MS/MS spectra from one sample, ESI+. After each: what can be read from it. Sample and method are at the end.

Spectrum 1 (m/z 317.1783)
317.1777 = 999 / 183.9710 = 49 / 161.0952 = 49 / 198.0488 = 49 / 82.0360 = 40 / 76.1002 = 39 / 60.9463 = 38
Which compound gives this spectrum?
No annotation. It comes off at 448 s.

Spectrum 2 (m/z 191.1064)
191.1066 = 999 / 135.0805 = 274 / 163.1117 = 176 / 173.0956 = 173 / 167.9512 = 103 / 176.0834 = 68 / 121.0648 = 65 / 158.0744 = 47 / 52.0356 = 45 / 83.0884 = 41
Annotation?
Main product ions: 173.0956 C12H13O+, 163.1117 C11H15O+, 135.0805 C9H11O+, 121.0648 C8H9O+. Composition C12H15O2+; not identified further. Confidence 1.00. It comes off at 456 s.

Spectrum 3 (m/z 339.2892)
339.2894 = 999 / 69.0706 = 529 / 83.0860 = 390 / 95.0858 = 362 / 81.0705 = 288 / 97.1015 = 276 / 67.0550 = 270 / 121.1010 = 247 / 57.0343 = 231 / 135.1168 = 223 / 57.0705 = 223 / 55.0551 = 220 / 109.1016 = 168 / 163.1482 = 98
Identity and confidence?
Likely formula C21H40O4 ([M+H-H2O]+, ion C21H39O3+). Likely class: Glycerolipids. Confidence 0.96. It comes off at 466 s.

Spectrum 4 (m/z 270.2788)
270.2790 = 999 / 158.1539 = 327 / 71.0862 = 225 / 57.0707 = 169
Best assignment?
Likely formula C17H35NO ([M+H]+, ion C17H36NO+). Confidence 0.97. It comes off at 469 s.
Chance of each structure for C17H35NO [M+H]+: N,N-bis(2-ethylhexyl)formamide, CCCCC(CC)CN(C=O)CC(CC)CCCC, p=28% | N,N-dioctylformamide, CCCCCCCCN(C=O)CCCCCCCC, p=6% | N-octylnonanamide, CCCCCCCCNC(=O)CCCCCCCC, p=4% | not listed, p=62%

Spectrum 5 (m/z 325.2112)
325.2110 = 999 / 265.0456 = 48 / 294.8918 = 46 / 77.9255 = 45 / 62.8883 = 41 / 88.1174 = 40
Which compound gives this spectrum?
Unassigned. It comes off at 472 s.

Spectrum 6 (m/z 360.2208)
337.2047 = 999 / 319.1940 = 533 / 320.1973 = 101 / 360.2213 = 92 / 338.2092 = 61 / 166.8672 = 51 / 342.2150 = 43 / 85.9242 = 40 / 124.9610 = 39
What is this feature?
Not annotated. It comes off at 472 s.

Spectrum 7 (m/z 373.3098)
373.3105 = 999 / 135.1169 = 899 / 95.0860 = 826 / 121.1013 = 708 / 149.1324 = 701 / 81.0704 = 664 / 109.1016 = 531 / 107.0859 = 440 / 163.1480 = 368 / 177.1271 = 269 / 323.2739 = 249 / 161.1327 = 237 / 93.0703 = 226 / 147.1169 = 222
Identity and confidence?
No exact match. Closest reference: Lithocholic acid, CC(CCC(=O)O)C1CCC2C3CCC4CC(O)CCC4(C)C3CCC12C ([M+H-H2O]+ 359.2945), shifted by +14.0157 (+CH2). Ion formula C25H41O2+. Likely change: one more CH2 (methylated form or homolog). It comes off at 474 s.

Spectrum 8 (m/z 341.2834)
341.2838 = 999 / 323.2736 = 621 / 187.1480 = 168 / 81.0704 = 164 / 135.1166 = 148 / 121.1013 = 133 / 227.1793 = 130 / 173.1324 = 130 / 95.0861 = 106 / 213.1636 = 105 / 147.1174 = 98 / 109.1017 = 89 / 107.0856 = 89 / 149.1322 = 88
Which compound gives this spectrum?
Composition C24H37O+; not identified further. Likely class: Steroids and steroid derivatives. Confidence 1.00. It comes off at 475 s.

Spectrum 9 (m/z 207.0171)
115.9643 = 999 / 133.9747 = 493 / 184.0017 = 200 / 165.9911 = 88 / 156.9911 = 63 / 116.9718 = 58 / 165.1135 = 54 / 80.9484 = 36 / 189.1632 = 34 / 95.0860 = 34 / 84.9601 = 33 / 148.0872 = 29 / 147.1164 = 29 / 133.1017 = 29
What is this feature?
Unknown. It comes off at 475 s.

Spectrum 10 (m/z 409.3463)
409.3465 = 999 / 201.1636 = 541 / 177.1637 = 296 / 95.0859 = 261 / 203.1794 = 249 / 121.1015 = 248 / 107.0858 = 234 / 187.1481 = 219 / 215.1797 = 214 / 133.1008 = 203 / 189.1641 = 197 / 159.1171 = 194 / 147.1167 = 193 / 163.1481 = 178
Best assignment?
Fragments: 203.1794 C15H23+, 201.1636 C15H21+, 177.1637 C13H21+, 121.1015 C9H13+, 107.0858 C8H11+, 95.0859 C7H11+. Composition C29H45O+; not identified further. Confidence 1.00. It comes off at 483 s.

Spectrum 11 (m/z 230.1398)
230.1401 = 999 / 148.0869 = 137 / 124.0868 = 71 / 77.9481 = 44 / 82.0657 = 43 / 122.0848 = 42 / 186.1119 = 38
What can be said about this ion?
Composition C12H16N5+; not identified further. Confidence 0.91. It comes off at 485 s.

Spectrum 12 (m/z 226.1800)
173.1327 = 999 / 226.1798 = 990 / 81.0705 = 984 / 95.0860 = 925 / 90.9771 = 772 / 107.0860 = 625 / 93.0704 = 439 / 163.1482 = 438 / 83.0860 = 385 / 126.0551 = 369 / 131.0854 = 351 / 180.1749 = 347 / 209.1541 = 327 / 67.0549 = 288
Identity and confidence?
Composition C13H24NO2+; not identified further. Confidence 1.00. It comes off at 490 s.

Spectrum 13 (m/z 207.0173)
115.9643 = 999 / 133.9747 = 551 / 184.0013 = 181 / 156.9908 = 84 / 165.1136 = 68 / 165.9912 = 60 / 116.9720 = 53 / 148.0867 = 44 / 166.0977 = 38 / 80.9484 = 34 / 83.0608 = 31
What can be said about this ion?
Not annotated. It comes off at 506 s.

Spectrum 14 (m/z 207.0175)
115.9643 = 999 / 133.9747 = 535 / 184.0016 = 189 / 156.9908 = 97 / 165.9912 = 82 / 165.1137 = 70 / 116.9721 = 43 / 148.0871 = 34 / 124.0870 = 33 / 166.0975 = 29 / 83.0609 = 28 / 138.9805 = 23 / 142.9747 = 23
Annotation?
No annotation. It comes off at 537 s.

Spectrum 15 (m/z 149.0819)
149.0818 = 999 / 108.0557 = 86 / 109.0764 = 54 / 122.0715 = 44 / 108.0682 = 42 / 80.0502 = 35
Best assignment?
Fragments: 122.0715 C6H8N3+, 109.0764 C6H9N2+, 108.0557 C5H6N3+, 80.0502 C5H6N+. Composition C7H9N4+; not identified further. Confidence 1.00. It comes off at 704 s.

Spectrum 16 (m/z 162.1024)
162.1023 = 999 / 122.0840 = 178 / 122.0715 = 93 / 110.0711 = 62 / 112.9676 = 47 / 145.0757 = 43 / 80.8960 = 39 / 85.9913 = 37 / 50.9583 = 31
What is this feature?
Likely formula C9H11N3 ([M+H]+, ion C9H12N3+). Confidence 0.93. It comes off at 704 s.
Chance of each structure for C9H11N3 [M+H]+: N-but-3-ynyl-6-methylpyridazin-3-amine, C#CCCNc1ccc(C)nn1, p=9% | 2-(4,5-diamino-2-methylphenyl)acetonitrile, Cc1cc(N)c(N)cc1CC#N, p=4% | N-but-3-ynyl-2-methylpyrimidin-4-amine, C#CCCNc1ccnc(C)n1, p=3% | not listed, p=84%

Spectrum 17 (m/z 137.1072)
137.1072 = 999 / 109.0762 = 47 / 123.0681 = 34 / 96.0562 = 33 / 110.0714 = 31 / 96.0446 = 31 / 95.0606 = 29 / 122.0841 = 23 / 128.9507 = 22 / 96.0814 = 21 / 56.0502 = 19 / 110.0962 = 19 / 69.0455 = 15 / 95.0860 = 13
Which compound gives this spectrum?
Composition C8H13N2+; not identified further. Confidence 0.98. It comes off at 704 s.

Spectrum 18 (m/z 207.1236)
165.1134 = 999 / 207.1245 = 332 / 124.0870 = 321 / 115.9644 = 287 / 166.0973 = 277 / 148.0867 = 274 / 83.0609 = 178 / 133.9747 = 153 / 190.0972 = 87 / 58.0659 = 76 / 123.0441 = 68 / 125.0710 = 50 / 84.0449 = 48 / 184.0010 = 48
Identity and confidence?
Composition C10H15N4O+; not identified further. Confidence 0.95. It comes off at 706 s.

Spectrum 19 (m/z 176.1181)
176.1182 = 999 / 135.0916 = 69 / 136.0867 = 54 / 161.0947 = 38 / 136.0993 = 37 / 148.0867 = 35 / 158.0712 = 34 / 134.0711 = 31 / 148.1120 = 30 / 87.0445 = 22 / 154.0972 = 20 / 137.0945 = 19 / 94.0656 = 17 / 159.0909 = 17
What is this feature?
Fragments: 148.0867 C8H10N3+, 136.0867 C7H10N3+, 135.0916 C8H11N2+. Composition C10H14N3+; not identified further. Confidence 0.99. It comes off at 707 s.

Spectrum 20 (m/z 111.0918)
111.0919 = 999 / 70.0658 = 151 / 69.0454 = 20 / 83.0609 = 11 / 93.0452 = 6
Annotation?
Composition C6H11N2+; not identified further. Confidence 1.00. It comes off at 708 s.

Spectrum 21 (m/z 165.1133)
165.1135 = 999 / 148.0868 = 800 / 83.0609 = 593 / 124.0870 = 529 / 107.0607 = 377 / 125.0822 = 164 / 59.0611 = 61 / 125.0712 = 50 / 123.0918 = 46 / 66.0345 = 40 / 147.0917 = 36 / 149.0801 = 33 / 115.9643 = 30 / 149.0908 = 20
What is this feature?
Composition C8H13N4+; not identified further. Confidence 1.00. It comes off at 709 s.

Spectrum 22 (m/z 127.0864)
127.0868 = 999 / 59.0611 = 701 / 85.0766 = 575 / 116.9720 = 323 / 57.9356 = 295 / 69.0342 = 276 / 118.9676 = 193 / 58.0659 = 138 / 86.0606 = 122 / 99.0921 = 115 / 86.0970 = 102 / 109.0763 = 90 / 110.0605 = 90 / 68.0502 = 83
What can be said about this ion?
Likely formula C6H10N2O ([M+H]+, ion C6H11N2O+). Confidence 0.90. It comes off at 709 s.
Chance of each structure for C6H10N2O [M+H]+: 2,4-dimethyl-4,5-dihydro-1H-pyrimidin-6-one, CC1=NC(C)CC(=O)N1, p=45% | 2-methyl-1,4,5,6-tetrahydro-1,3-diazepin-7-one, CC1=NCCCC(=O)N1, p=6% | not listed, p=49%

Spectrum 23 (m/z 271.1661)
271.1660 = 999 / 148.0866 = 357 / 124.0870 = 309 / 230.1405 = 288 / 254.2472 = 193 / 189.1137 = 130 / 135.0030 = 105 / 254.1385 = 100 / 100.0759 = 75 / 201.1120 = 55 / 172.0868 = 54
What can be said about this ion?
Composition C14H19N6+; not identified further. Another ion of the same compound would help confirm this. Confidence 0.96. It comes off at 710 s.

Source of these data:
Sample origin: Rattus norvegicus
Acquired on: Q Exactive
Run details: extract: methanol-water methanol-water (1:1); material: feces; strain: Sprague Dawley; treatment: prebiotic diet (GOS and polydextrose); method: C18 reverse phase, positive mode, Q Exactive; time: time point 1; latitude and longitude as deposited: 42.06 N, 87.67 W
Data set: ONR Primary - Stool and Plasma
